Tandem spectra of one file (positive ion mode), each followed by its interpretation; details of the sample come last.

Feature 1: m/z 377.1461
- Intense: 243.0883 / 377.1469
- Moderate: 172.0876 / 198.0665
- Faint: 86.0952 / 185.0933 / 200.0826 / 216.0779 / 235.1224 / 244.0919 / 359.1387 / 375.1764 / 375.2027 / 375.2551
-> Tentative: Riboflavin (C17H20N4O6, [M+H]+), Cc1cc2nc3c(=O)[nH]c(=O)nc-3n(CC(O)C(O)C(O)CO)c2cc1C, or a close isomer. Eluted at 2.4 min.
Peak formulas, by exact mass: 377.1469 = C17H21N4O6+ precursor; 243.0883 = C12H11N4O2+ (loss of C5H10O4); 200.0826 = C11H10N3O+ (loss of C6H11NO5); 198.0665 = C11H8N3O+ (loss of C6H13NO5); 172.0876 = C10H10N3+

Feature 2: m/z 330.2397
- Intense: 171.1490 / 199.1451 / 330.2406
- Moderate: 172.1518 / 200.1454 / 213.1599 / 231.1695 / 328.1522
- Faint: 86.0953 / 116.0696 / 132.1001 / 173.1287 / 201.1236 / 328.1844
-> Ion C16H32N3O4+, likely [M+H]+ of C16H31N3O4; structure open. (p = 0.98). Eluted at 2.5 min.
Peak formulas, by exact mass: 330.2406 = C16H32N3O4+ precursor; 231.1695 = C11H23N2O3+ (loss of C5H9NO); 213.1599 = C11H21N2O2+ (loss of C5H11NO2); 199.1451 = C10H19N2O2+ (loss of C6H13NO2); 173.1287 = C8H17N2O2+ (loss of C8H15NO2); 171.1490 = C9H19N2O+ (loss of C7H13NO3)
Structure candidates for C16H31N3O4 [M+H]+, most likely first: Val-Val-Ile, CCC(C)C(NC(=O)C(NC(=O)C(N)C(C)C)C(C)C)C(=O)O (0.16); Val-Val-Leu, CC(C)CC(NC(=O)C(NC(=O)C(N)C(C)C)C(C)C)C(=O)O (0.12); something else (0.72)

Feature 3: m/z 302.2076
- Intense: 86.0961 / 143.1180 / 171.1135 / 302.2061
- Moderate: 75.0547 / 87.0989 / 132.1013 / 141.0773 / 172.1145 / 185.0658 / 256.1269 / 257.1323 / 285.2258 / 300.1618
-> Ion C14H28N3O4+, likely [M+H]+ of C14H27N3O4; structure open. (p = 0.92). Eluted at 2.6 min.
Peak formulas, by exact mass: 302.2061 = C14H28N3O4+ precursor; 171.1135 = C8H15N2O2+ (loss of C6H13NO2); 143.1180 = C7H15N2O+ (loss of C7H13NO3); 132.1013 = C6H14NO2+ (loss of C8H14N2O2); 86.0961 = C5H12N+; 75.0547 = C2H7N2O+
Structure candidates for C14H27N3O4 [M+H]+, most likely first: Gly-Ile-Ile, CCC(C)C(NC(=O)C(NC(=O)CN)C(C)CC)C(=O)O (0.17); Gly-Leu-Ile, CCC(C)C(NC(=O)C(CC(C)C)NC(=O)CN)C(=O)O (0.05); Gly-Ile-Leu, CCC(C)C(NC(=O)CN)C(=O)NC(CC(C)C)C(=O)O (0.04); something else (0.74)

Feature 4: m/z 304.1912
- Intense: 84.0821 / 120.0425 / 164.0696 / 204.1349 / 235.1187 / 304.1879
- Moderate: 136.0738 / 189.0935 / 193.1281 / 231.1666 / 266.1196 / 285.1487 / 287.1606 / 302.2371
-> No confident match or formula. Eluted at 3.0 min.

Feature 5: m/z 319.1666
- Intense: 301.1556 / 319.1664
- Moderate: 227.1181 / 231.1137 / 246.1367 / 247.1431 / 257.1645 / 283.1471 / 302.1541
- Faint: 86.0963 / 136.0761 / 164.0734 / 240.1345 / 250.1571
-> Ion formula probably C17H23N2O4+. (p = 0.71). Eluted at 3.1 min.
Peak formulas, by exact mass: 319.1664 = C17H23N2O4+ precursor; 301.1556 = C17H21N2O3+ (loss of H2O); 257.1645 = C16H21N2O+ (loss of CH2O3); 250.1571 = C15H22O3+•; 247.1431 = C14H19N2O2+ (loss of C3H4O2); 246.1367 = C14H18N2O2+•; 231.1137 = C13H15N2O2+ (loss of C4H8O2); 227.1181 = C14H15N2O+ (loss of C3H8O3); 136.0761 = C8H10NO+ (loss of C9H13NO3); 86.0963 = C5H12N+

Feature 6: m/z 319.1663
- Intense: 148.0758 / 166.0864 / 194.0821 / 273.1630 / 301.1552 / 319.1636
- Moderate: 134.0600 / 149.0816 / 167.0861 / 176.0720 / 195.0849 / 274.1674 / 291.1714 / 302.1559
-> Ion C17H23N2O4+, likely [M+H]+ of C17H22N2O4; structure open. (p = 0.95). Eluted at 3.6 min.
Peak formulas, by exact mass: 319.1636 = C17H23N2O4+ precursor; 301.1552 = C17H21N2O3+ (loss of H2O); 291.1714 = C16H23N2O3+ (loss of CO); 194.0821 = C10H12NO3+ (loss of C7H11NO); 167.0861 = C13H11+ (loss of C4H12N2O4); 166.0864 = C9H12NO2+ (loss of C8H11NO2); 148.0758 = C9H10NO+ (loss of C8H13NO3); 134.0600 = C8H8NO+ (loss of C9H15NO3)

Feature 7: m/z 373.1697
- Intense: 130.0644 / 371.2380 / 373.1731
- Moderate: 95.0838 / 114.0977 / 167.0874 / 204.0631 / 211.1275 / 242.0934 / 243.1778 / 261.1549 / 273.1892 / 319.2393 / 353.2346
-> No confident match or formula. Eluted at 3.8 min.

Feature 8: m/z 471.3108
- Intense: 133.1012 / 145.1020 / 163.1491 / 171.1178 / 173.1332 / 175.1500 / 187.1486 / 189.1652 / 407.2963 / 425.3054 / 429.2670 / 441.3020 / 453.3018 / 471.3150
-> No confident match or formula. Eluted at 5.2 min.

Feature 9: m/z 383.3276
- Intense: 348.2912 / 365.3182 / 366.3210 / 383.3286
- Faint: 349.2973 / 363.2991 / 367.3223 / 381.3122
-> Ion C22H43N2O3+, likely [M+H]+ of C22H42N2O3; structure open. (p = 0.97). Eluted at 5.2 min.
Peak formulas, by exact mass: 383.3286 = C22H43N2O3+ precursor; 365.3182 = C22H41N2O2+ (loss of H2O); 348.2912 = C22H38NO2+ (loss of H2O + NH3)

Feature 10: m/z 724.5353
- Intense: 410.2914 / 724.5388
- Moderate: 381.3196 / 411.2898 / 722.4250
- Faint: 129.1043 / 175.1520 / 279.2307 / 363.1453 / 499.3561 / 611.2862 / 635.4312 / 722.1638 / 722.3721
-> No confident match or formula. Eluted at 5.5 min.

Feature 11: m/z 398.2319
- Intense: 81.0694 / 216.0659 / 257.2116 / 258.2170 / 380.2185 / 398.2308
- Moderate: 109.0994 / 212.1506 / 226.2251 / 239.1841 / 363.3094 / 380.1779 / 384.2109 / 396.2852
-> [M+H]+ of LPE 12:0, C17H36NO7P (rule-based lipid annotation). Eluted at 5.8 min.
Peak formulas, by exact mass: 398.2308 = C17H37NO7P+ precursor; 380.2185 = C17H35NO6P+ (loss of H2O); 257.2116 = C15H29O3+ (loss of C2H8NO4P); 81.0694 = C6H9+

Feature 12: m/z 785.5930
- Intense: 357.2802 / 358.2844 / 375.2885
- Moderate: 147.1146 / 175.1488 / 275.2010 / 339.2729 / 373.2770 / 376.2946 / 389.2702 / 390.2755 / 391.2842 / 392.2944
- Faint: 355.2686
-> Composition C48H81O8+; not identified further. (p = 1.00). Eluted at 6.0 min.
Peak formulas, by exact mass: 391.2842 = C24H39O4+; 389.2702 = C24H37O4+; 375.2885 = C24H39O3+; 357.2802 = C24H37O2+; 275.2010 = C18H27O2+; 175.1488 = C13H19+

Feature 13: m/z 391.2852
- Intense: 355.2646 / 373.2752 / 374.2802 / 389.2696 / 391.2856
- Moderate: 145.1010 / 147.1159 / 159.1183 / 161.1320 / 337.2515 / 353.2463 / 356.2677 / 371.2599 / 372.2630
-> Composition C24H39O4+; not identified further. Likely class: Steroids and steroid derivatives. (p = 1.00). Eluted at 6.1 min.
Peak formulas, by exact mass: 391.2856 = C24H39O4+ precursor; 373.2752 = C24H37O3+ (loss of H2O); 355.2646 = C24H35O2+ (loss of 2 H2O); 337.2515 = C24H33O+ (loss of 3 H2O); 161.1320 = C12H17+; 145.1010 = C11H13+

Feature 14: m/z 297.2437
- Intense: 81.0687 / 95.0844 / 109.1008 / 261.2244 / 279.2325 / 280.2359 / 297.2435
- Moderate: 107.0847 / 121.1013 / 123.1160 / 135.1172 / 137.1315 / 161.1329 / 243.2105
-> Composition C18H33O3+; not identified further. (p = 1.00). Eluted at 6.2 min.
Peak formulas, by exact mass: 297.2435 = C18H33O3+ precursor; 279.2325 = C18H31O2+ (loss of H2O); 243.2105 = C18H27+ (loss of 3 H2O); 161.1329 = C12H17+ (loss of C6H16O3); 135.1172 = C10H15+ (loss of C8H18O3); 123.1160 = C9H15+ (loss of C9H18O3); 121.1013 = C9H13+ (loss of C9H20O3); 109.1008 = C8H13+ (loss of C10H20O3); 107.0847 = C8H11+ (loss of C10H22O3)

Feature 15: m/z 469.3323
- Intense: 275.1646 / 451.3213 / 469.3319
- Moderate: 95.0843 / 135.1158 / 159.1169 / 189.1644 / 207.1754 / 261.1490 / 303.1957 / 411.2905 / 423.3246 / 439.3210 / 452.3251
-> Composition C30H45O4+; not identified further. (p = 1.00). Eluted at 6.2 min.
Peak formulas, by exact mass: 469.3319 = C30H45O4+ precursor; 451.3213 = C30H43O3+ (loss of H2O); 439.3210 = C29H43O3+ (loss of CH2O); 423.3246 = C29H43O2+ (loss of CH2O2); 411.2905 = C27H39O3+ (loss of C3H6O); 303.1957 = C19H27O3+ (loss of C11H18O); 275.1646 = C17H23O3+ (loss of C13H22O); 261.1490 = C16H21O3+; 207.1754 = C14H23O+; 189.1644 = C14H21+; 159.1169 = C12H15+

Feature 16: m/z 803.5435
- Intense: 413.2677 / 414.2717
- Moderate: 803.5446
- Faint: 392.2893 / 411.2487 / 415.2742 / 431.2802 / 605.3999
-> Composition C48H76NaO8+; not identified further. Likely class: Steroids and steroid derivatives. (p = 1.00). Eluted at 6.3 min.

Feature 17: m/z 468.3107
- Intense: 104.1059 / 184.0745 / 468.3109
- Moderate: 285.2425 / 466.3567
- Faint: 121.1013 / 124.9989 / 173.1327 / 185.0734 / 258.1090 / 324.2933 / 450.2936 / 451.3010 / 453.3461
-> Lipid: LPC 14:0 (C22H46NO7P, [M+H]+). Eluted at 6.7 min.
Peak formulas, by exact mass: 468.3109 = C22H47NO7P+ precursor; 285.2425 = C17H33O3+ (loss of C5H14NO4P); 258.1090 = C8H21NO6P+; 173.1327 = C13H17+; 124.9989 = C2H6O4P+; 121.1013 = C9H13+

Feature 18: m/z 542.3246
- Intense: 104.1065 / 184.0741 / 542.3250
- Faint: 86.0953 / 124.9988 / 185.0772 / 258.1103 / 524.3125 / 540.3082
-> lysophosphatidylcholine; LPC 20:5; C28H48NO7P; [M+H]+. Eluted at 6.9 min.
Peak formulas, by exact mass: 542.3250 = C28H49NO7P+ precursor; 524.3125 = C28H47NO6P+ (loss of H2O); 184.0741 = C5H15NO4P+; 104.1065 = C5H14NO+

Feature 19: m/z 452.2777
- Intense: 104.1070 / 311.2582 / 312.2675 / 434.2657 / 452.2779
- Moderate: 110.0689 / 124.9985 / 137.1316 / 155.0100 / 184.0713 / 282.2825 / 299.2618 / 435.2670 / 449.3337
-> Composition C21H43NO7P+; not identified further. (p = 0.96). Eluted at 6.9 min.
Peak formulas, by exact mass: 452.2779 = C21H43NO7P+ precursor; 434.2657 = C21H41NO6P+ (loss of H2O); 311.2582 = C19H35O3+ (loss of C2H8NO4P); 155.0100 = C3H8O5P+; 137.1316 = C10H17+; 104.1070 = C5H14NO+

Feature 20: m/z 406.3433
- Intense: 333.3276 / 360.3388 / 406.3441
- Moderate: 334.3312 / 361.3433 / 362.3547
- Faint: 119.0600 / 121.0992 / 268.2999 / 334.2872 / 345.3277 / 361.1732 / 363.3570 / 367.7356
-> Ion C24H44N3O2+, likely [M+H]+ of C24H43N3O2; structure open. (p = 0.93). Eluted at 7.0 min.
Peak formulas, by exact mass: 406.3441 = C24H44N3O2+ precursor; 362.3547 = C23H44N3+ (loss of CO2); 360.3388 = C23H42N3+ (loss of CH2O2); 345.3277 = C23H41N2+ (loss of CH3NO2); 333.3276 = C22H41N2+ (loss of C2H3NO2); 268.2999 = C18H38N+ (loss of C6H6N2O2); 119.0600 = C7H7N2+

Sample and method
Sample origin: Mus musculus
MS platform: maXis
Preparation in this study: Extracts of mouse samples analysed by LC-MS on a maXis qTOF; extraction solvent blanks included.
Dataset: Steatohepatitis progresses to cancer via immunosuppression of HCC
Keywords: HCC, NAFLD, NASH
